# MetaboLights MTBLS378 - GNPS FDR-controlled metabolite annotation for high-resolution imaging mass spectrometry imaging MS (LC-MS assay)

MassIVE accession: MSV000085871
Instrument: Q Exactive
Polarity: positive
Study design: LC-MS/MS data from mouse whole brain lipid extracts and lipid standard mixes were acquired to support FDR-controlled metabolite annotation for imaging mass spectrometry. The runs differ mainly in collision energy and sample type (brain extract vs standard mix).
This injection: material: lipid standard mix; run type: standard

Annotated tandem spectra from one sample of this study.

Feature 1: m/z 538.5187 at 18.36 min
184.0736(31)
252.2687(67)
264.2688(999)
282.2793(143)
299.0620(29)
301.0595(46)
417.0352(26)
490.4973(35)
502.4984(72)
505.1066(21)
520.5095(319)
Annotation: Head-group and chain ions give ceramide: Cer 18:1;O2/16:0, C34H67NO3, [M+H]+.
Peaks:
520.5095 C34H66NO2+
502.4984 C34H64NO+
282.2793 C18H36NO+
264.2688 C18H34N+
252.2687 C17H34N+

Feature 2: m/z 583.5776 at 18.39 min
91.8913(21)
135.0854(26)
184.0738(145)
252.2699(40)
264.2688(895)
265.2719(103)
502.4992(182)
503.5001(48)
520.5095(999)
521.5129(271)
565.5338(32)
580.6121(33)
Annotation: Likely formula C36H71NO3 ([M+NH4]+, ion C36H75N2O3+). Class: Sphingolipids. Estimated probability 0.92.
Peaks:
520.5095 C34H66NO2+
502.4992 C34H64NO+
264.2688 C18H34N+
252.2699 C17H34N+

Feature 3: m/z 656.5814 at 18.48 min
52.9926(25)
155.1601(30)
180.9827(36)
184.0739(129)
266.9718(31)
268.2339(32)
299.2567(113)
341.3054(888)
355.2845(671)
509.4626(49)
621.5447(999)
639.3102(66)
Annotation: Tentative composition C39H78NO6+.
Peaks:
621.5447 C39H73O5+
355.2845 C21H39O4+
341.3054 C21H41O3+

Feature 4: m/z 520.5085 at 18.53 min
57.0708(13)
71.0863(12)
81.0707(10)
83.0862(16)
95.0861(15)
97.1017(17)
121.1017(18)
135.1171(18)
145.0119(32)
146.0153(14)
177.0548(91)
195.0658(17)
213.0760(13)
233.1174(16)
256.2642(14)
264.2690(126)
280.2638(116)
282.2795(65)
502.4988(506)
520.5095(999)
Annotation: The ion is C34H66NO2+. Estimated probability 1.00.
Peaks:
520.5095 precursor
502.4988 C34H64NO+
282.2795 C18H36NO+
280.2638 C18H34NO+
264.2690 C18H34N+

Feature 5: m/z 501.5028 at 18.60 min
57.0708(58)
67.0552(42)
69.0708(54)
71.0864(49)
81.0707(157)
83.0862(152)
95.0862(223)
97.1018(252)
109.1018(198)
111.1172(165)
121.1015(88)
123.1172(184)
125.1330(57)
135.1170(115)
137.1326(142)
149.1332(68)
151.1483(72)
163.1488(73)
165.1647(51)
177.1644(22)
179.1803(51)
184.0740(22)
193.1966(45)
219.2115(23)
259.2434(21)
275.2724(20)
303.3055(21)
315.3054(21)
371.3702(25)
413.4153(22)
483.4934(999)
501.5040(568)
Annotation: The ion is C35H65O+. Estimated probability 0.97.
Peaks:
501.5040 precursor
483.4934 C35H63+
179.1803 C13H23+
165.1647 C12H21+
163.1488 C12H19+
151.1483 C11H19+
149.1332 C11H17+
137.1326 C10H17+
135.1170 C10H15+
125.1330 C9H17+
123.1172 C9H15+
121.1015 C9H13+
111.1172 C8H15+
109.1018 C8H13+
97.1018 C7H13+
95.0862 C7H11+
83.0862 C6H11+
81.0707 C6H9+
71.0864 C5H11+
69.0708 C5H9+
67.0552 C5H7+
57.0708 C4H9+
